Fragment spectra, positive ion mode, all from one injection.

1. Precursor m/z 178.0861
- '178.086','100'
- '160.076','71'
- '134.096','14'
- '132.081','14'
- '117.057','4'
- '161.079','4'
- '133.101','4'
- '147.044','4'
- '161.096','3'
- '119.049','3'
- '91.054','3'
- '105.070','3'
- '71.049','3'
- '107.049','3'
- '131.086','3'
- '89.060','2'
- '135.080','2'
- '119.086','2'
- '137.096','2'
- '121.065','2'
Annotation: Likely formula C10H11NO2 ([M+H]+, ion C10H12NO2+). Eluted at 1.7 min.
Peak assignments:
m/z 71.049 C4H7O+
m/z 91.054 C7H7+
m/z 105.070 C8H9+
m/z 119.049 C8H7O+
m/z 132.081 C9H10N+
m/z 134.096 C9H12N+
m/z 147.044 C9H7O2+
m/z 160.076 C10H10NO+
m/z 178.086 precursor
Ranked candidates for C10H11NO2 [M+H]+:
CN1CC23CC1C=CC2=CC(=O)O3, p=0.06
3-(methylaminomethyl)-3H-2-benzofuran-1-one, CNCC1OC(=O)c2ccccc21, p=0.06
other, p=0.88

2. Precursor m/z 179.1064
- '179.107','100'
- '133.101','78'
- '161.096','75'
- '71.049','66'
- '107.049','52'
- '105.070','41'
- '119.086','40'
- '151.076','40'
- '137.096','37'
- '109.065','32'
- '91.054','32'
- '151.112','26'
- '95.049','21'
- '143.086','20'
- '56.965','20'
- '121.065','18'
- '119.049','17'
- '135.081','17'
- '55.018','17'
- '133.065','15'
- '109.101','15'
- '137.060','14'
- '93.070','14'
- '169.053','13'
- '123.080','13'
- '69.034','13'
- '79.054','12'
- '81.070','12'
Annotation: Ion formula C11H15O2+; adduct and structure open. Eluted at 1.6 min.
Peak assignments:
m/z 55.018 C3H3O+
m/z 69.034 C4H5O+
m/z 71.049 C4H7O+
m/z 79.054 C6H7+
m/z 81.070 C6H9+
m/z 91.054 C7H7+
m/z 93.070 C7H9+
m/z 95.049 C6H7O+
m/z 105.070 C8H9+
m/z 107.049 C7H7O+
m/z 109.065 C7H9O+
m/z 109.101 C8H13+
m/z 119.049 C8H7O+
m/z 119.086 C9H11+
m/z 121.065 C8H9O+
m/z 133.065 C9H9O+
m/z 133.101 C10H13+
m/z 137.060 C8H9O2+
m/z 137.096 C9H13O+
m/z 143.086 C11H11+
m/z 151.076 C9H11O2+
m/z 151.112 C10H15O+
m/z 161.096 C11H13O+
m/z 179.107 precursor

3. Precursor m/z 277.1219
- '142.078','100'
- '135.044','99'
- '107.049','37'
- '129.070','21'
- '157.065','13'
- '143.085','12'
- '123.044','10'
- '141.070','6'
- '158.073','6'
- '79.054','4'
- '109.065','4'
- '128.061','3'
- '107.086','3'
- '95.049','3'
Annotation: Ion formula C19H17O2+; adduct and structure open. Eluted at 1.7 min.
Peak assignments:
m/z 79.054 C6H7+
m/z 107.049 C7H7O+
m/z 109.065 C7H9O+
m/z 123.044 C7H7O2+
m/z 129.070 C10H9+
m/z 135.044 C8H7O2+
m/z 141.070 C11H9+
m/z 142.078 C11H10+•
m/z 143.085 C11H11+
m/z 157.065 C11H9O+

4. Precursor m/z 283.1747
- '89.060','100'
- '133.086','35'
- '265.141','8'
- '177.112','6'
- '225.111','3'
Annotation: C12H26O7, seen as [M+H]+. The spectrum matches Hexaethylene glycol, OCCOCCOCCOCCOCCOCCO (MSI level 2). No standard was run, so an isomer is possible. (Organic oxygen compounds > Organooxygen compounds). Eluted at 1.6 min.
Peak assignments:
m/z 89.060 C4H9O2+ (piece *CCOCCO)
m/z 133.086 C6H13O3+ (piece *CCOCCOCCO)
m/z 177.112 C8H17O4+ (piece *CCOCCOCCOCCO)

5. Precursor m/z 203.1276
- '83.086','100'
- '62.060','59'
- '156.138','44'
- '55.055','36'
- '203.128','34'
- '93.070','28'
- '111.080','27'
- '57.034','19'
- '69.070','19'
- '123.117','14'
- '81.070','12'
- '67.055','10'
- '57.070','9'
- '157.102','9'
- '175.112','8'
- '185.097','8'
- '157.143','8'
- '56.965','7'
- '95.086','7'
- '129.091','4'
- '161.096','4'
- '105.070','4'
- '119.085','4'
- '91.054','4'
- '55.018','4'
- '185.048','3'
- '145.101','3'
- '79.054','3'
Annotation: Ion formula C10H19O4+; adduct and structure open. Eluted at 1.8 min.
Peak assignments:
m/z 55.055 C4H7+
m/z 57.034 C3H5O+
m/z 57.070 C4H9+
m/z 67.055 C5H7+
m/z 69.070 C5H9+
m/z 81.070 C6H9+
m/z 83.086 C6H11+
m/z 93.070 C7H9+
m/z 95.086 C7H11+
m/z 105.070 C8H9+
m/z 111.080 C7H11O+
m/z 123.117 C9H15+
m/z 129.091 C7H13O2+
m/z 203.128 precursor

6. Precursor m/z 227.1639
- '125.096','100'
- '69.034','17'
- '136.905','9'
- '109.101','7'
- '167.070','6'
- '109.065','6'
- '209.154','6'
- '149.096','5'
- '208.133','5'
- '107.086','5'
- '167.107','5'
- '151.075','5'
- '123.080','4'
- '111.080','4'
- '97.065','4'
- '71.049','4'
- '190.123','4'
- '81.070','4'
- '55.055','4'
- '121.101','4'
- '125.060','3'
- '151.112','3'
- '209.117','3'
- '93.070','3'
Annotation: Ion formula C13H23O3+; adduct and structure open. Eluted at 1.7 min.
Peak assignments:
m/z 69.034 C4H5O+
m/z 97.065 C6H9O+
m/z 107.086 C8H11+
m/z 109.065 C7H9O+
m/z 109.101 C8H13+
m/z 111.080 C7H11O+
m/z 149.096 C10H13O+
m/z 167.107 C10H15O2+
m/z 209.154 C13H21O2+

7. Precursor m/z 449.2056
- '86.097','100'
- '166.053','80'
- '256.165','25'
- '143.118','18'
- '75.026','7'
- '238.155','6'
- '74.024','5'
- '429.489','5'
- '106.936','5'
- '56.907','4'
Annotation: Likely formula C18H32N4O7S ([M+H]+, ion C18H33N4O7S+). Likely class: Polypeptides. Eluted at 1.7 min.
Peak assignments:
m/z 74.024 C2H4NO2+
m/z 75.026 C3H7S+
m/z 86.097 C5H12N+
m/z 143.118 C7H15N2O+
m/z 166.053 C5H12NO3S+
m/z 238.155 C12H20N3O2+
m/z 256.165 C12H22N3O3+
Ranked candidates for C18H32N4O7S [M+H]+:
CC(=O)NC(C)C(=O)NCC(=O)NC(CC(C)C)C(=O)NC(CCS(C)=O)C(=O)O (in silico), p=0.06
CCC(C)C(NC(=O)CNC(=O)C(C)NC(C)=O)C(=O)NC(CCS(C)=O)C(=O)O (in silico), p=0.04
other, p=0.90

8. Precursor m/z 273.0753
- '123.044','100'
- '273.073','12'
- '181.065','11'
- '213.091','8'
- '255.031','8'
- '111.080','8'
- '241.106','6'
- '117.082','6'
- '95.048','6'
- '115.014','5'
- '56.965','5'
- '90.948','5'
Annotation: Ion formula C15H13O5+; adduct and structure open. Eluted at 1.7 min.
Peak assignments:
m/z 95.048 C6H7O+
m/z 123.044 C7H7O2+
m/z 181.065 C13H9O+
m/z 273.073 precursor
Ranked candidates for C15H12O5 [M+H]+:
2-(3,4-dihydroxyphenyl)-4H-chromene-3,7-diol, OC1=C(c2ccc(O)c(O)c2)Oc2cc(O)ccc2C1, p=0.18
3-(3,4-dihydroxyphenyl)-7-hydroxy-3,4-dihydrochromen-2-one, O=C1Oc2cc(O)ccc2CC1c1ccc(O)c(O)c1, p=0.04
other, p=0.78

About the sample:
Instrument: Q Exactive
Method: C18 RP-UHPLC Q Exactive positive
Run type: blank
Study: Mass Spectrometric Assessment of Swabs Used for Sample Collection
Keywords: Swab, metabolomics, GNPS, feces
